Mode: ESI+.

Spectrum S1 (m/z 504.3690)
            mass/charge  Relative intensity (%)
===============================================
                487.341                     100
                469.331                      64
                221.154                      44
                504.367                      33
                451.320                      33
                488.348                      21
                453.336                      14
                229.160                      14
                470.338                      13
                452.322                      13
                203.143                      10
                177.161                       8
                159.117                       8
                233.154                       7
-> Ion formula C30H50NO5+; adduct and structure open. Confidence 0.99. Retention 443 s.

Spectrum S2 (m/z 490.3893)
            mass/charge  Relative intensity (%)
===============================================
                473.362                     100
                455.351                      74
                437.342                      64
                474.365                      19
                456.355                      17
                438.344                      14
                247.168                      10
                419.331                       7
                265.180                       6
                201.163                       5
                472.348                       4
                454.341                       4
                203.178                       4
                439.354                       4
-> Ion formula C30H52NO4+; adduct and structure open. Confidence 1.00. Retention 397 s.

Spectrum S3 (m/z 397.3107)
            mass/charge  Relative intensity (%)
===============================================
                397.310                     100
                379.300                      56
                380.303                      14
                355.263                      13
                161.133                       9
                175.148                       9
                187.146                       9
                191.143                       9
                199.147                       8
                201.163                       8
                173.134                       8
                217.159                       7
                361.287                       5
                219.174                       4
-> Ion formula C27H41O2+; adduct and structure open. Confidence 1.00. Retention 429 s.

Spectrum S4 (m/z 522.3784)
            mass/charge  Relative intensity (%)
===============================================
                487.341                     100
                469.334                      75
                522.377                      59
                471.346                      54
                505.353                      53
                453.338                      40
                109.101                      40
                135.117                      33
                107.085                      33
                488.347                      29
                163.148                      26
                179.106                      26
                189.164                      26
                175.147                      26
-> C30H52NO6+; most likely C30H48O6 as [M+NH4]+. No structure assigned. Confidence 0.95. Retention 411 s.

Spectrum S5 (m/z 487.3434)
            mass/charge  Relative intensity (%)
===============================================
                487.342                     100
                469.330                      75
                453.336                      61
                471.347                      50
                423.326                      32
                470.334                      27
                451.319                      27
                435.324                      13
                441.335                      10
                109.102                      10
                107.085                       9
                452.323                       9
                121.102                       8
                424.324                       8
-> Fragments: 469.330 C30H45O4+, 423.326 C29H43O2+. Ion formula C30H47O5+; adduct and structure open. Confidence 0.91. Retention 430 s.

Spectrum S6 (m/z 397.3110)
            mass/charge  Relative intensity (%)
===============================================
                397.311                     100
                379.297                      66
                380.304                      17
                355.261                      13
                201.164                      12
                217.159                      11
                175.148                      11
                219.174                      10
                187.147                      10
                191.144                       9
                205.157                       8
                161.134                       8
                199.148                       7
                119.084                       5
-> Fragments: 379.297 C27H39O+, 355.261 C24H35O2+, 217.159 C15H21O+, 201.164 C15H21+. Ion formula C27H41O2+; adduct and structure open. Confidence 1.00. Retention 415 s.

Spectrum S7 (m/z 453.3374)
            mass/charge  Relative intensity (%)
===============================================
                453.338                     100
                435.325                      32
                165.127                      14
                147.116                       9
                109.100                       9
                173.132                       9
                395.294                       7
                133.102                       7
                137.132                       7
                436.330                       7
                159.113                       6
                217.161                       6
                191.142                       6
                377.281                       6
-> Ion formula C30H45O3+; adduct and structure open. Confidence 0.98. Retention 424 s.

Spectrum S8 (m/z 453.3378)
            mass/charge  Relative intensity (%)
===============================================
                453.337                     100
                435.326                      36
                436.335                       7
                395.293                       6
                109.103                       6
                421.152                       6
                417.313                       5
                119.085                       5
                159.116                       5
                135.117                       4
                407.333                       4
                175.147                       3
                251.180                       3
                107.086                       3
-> Ion formula C30H45O3+; adduct and structure open. Confidence 0.98. Retention 415 s.

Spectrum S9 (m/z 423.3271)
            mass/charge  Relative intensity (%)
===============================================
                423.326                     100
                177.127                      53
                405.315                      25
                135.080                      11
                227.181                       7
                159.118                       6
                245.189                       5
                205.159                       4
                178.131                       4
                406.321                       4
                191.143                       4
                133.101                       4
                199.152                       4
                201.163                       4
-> Assigned ions: 405.315 C29H41O+, 245.189 C17H25O+, 205.159 C14H21O+, 177.127 C12H17O+, 159.118 C12H15+, 135.080 C9H11O+. Ion formula C29H43O2+; adduct and structure open. Confidence 0.99. Retention 453 s.

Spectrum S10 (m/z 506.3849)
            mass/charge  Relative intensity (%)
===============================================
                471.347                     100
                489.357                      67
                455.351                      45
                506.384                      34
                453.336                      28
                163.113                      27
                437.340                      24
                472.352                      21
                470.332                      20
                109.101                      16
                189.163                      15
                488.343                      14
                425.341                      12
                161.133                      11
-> Main product ions: 489.357 C30H49O5+, 471.347 C30H47O4+, 453.336 C30H45O3+, 189.163 C14H21+, 163.113 C11H15O+, 109.101 C8H13+. Best ion formula, uncertain: C30H52NO5+. Confidence 0.75. Retention 411 s.

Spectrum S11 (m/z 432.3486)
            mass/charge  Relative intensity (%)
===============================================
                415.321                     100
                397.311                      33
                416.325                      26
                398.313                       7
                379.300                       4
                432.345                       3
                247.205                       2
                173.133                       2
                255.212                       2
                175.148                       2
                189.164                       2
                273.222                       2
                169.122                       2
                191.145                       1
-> Peaks explained: 415.321 C27H43O3+, 397.311 C27H41O2+. Ion formula C27H46NO3+; adduct and structure open. Class: Steroids and steroid derivatives. Confidence 1.00. Retention 437 s.

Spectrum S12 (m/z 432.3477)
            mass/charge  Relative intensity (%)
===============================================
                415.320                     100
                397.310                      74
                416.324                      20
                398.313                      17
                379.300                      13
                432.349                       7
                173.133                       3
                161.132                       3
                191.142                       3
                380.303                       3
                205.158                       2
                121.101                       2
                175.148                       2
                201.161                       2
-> Ion formula C27H46NO3+; adduct and structure open. Class: Steroids and steroid derivatives. Confidence 1.00. Retention 412 s.

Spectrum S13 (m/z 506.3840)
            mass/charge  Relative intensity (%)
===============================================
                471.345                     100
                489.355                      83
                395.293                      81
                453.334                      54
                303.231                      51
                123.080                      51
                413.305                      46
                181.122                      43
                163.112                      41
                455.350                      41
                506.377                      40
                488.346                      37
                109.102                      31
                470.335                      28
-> Assigned ions: 489.355 C30H49O5+, 471.345 C30H47O4+, 395.293 C27H39O2+. Best ion formula, uncertain: C30H52NO5+. Confidence 0.75. Retention 395 s.

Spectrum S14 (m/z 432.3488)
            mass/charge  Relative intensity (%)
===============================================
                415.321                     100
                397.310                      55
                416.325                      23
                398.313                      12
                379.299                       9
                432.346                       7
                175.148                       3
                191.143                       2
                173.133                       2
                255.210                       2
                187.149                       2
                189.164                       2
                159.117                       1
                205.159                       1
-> Ion formula C27H46NO3+; adduct and structure open. Class: Steroids and steroid derivatives. Confidence 1.00. Retention 426 s.

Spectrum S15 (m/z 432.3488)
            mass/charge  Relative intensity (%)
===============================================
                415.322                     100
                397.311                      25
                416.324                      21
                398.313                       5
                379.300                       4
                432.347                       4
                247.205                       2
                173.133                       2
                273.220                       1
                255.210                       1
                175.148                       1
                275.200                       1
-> C27H46NO3+; most likely C27H42O3 as [M+NH4]+. No structure assigned. Class: Steroids and steroid derivatives. Confidence 0.97. Retention 438 s.

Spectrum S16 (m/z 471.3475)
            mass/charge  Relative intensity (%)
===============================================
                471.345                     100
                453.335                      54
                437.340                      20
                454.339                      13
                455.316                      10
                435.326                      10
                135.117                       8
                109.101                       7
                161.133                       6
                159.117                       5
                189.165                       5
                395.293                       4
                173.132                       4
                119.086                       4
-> Main product ions: 455.316 C29H43O4+, 453.335 C30H45O3+, 435.326 C30H43O2+. Ion formula C30H47O4+; adduct and structure open. Confidence 1.00. Retention 412 s.

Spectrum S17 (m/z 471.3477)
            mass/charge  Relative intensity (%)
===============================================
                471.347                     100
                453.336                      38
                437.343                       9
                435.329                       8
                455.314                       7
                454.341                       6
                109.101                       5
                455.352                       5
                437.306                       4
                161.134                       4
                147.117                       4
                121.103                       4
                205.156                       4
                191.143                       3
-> Ion formula C30H47O4+; adduct and structure open. Confidence 1.00. Retention 427 s.

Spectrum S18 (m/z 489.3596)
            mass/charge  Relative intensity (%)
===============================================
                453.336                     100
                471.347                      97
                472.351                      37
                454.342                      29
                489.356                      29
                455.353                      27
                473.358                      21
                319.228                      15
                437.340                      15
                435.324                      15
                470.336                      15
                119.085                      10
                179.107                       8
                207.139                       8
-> Ion formula C30H49O5+; adduct and structure open. Confidence 0.99. Retention 421 s.

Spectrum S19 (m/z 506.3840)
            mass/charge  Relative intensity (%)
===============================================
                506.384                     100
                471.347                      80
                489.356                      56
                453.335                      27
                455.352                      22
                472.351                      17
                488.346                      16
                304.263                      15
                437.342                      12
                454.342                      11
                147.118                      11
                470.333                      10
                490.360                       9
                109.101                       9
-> Best ion formula, uncertain: C30H52NO5+. Confidence 0.75. Retention 428 s.

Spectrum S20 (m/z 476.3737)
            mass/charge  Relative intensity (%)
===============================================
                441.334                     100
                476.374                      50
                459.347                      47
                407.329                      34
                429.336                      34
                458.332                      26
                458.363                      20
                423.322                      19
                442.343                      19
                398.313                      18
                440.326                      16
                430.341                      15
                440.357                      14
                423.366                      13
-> Ion formula C29H50NO4+; adduct and structure open. Confidence 0.97. Retention 404 s.

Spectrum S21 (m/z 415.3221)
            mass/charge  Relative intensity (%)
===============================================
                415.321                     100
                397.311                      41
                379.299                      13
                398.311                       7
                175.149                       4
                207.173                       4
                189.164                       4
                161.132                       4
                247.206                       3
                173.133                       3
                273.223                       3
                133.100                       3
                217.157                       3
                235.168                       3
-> Assigned ions: 397.311 C27H41O2+, 379.299 C27H39O+, 189.164 C14H21+, 173.133 C13H17+. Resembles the [M+H-H2O]+ spectrum of a known compound (CC(CCC(=O)O)C1CCC2C3CC(=O)C4CC(O)CCC4(C)C3CCC12C, m/z 373.2737); the precursor differs by +C3H6. Ion formula C27H43O3+. The formula is firmer than the structure. May be an in-source fragment of S15. Retention 439 s.

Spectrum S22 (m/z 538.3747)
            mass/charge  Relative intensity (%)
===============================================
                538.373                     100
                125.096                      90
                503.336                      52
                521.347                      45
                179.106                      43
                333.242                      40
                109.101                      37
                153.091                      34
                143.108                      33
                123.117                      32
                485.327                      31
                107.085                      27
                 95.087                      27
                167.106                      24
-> Best ion formula, uncertain: C30H52NO7+. Confidence 0.59. Retention 410 s.

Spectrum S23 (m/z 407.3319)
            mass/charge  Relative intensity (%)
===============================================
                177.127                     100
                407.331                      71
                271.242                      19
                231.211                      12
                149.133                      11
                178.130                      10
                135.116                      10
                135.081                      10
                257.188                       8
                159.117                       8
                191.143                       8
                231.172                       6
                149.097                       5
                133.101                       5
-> Best ion formula, uncertain: C29H43O+. Confidence 0.72. Retention 412 s.

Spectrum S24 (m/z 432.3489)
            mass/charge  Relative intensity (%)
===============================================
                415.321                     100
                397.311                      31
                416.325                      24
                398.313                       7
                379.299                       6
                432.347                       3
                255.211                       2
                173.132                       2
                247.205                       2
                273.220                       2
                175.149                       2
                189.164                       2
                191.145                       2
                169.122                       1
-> Ion formula C27H46NO3+; adduct and structure open. Class: Steroids and steroid derivatives. Confidence 1.00. Retention 439 s.

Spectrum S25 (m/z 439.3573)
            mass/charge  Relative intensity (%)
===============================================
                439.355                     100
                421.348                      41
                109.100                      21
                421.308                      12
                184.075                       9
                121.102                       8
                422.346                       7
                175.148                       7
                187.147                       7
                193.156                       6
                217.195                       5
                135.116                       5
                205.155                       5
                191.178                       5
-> Peaks explained: 421.348 C30H45O+, 109.100 C8H13+. Ion formula C30H47O2+; adduct and structure open. Confidence 0.98. Retention 435 s.

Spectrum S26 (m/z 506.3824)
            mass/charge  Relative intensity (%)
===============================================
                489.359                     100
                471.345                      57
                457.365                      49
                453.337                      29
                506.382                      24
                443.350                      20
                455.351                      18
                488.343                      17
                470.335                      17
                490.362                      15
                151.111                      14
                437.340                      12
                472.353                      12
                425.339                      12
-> C30H52NO5+; most likely C30H48O5 as [M+NH4]+. No structure assigned. Confidence 0.96. Retention 449 s.

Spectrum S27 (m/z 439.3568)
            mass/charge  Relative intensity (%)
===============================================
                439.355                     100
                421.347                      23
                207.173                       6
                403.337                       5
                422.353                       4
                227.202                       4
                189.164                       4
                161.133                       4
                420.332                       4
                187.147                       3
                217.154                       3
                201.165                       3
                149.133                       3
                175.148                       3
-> Assigned ions: 421.347 C30H45O+, 207.173 C14H23O+. Ion formula C30H47O2+; adduct and structure open. Confidence 0.98. Retention 451 s.

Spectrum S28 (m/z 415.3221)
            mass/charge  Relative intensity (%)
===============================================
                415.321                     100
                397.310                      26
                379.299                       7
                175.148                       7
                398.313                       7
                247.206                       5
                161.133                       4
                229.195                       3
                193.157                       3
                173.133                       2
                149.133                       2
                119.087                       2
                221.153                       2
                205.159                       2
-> Main product ions: 397.310 C27H41O2+, 379.299 C27H39O+, 229.195 C17H25+, 173.133 C13H17+. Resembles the [M+H]+ spectrum of 9-acetyl-17-hydroxy-10,14-dimethyl-20-oxahexacyclo[11.9.0.0<2,10>.0<4,9>.0<14, 19>.0<19,21>]docosane (CC(=O)C12CCCCC1CC1C3CC4OC45CC(O)CCC5(C)C3CCC12C, m/z 387.2894); the precursor differs by +C2H4. Ion C27H43O3+, neutral C27H42O3. The link is tentative. Retention 423 s.

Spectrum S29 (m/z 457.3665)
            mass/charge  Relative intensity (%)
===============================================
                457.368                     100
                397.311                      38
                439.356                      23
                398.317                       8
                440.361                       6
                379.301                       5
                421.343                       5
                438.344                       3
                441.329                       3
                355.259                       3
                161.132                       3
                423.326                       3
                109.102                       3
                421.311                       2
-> Assigned ions: 439.356 C30H47O2+, 397.311 C27H41O2+. Ion formula C30H49O3+; adduct and structure open. Confidence 0.95. Retention 417 s.

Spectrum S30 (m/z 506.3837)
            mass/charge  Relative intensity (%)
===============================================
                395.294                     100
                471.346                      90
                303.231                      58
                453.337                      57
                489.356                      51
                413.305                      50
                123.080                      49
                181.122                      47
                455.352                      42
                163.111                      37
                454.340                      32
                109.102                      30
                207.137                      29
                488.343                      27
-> Ion formula C30H52NO5+; adduct and structure open. Confidence 1.00. Retention 395 s.

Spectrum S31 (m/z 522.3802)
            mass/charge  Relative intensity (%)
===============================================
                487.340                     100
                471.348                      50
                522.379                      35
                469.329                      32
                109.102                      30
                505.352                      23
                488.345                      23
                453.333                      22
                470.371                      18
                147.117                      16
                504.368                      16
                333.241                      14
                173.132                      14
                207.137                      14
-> C30H52NO6+; most likely C30H48O6 as [M+NH4]+. No structure assigned. Confidence 0.94. Retention 443 s.

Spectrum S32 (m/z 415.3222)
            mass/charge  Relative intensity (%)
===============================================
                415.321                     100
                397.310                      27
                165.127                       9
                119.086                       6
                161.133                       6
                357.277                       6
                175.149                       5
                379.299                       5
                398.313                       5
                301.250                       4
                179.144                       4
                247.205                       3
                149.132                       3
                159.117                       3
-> Ion formula C27H43O3+; adduct and structure open. Confidence 0.97. Retention 409 s.

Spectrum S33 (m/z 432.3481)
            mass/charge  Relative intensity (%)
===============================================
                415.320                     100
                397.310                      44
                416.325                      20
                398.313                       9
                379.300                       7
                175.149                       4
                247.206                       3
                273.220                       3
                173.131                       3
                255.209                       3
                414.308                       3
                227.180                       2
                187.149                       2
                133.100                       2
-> Assigned ions: 415.320 C27H43O3+, 397.310 C27H41O2+, 379.300 C27H39O+. Ion formula C27H46NO3+; adduct and structure open. Class: Steroids and steroid derivatives. Confidence 1.00. Retention 454 s.

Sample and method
Source given for the study: eudicotyledons
Acquired on: Maxis II q-TOF
Preparation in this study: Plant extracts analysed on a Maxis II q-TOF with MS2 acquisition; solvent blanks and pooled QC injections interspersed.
Dataset: Various plant parts
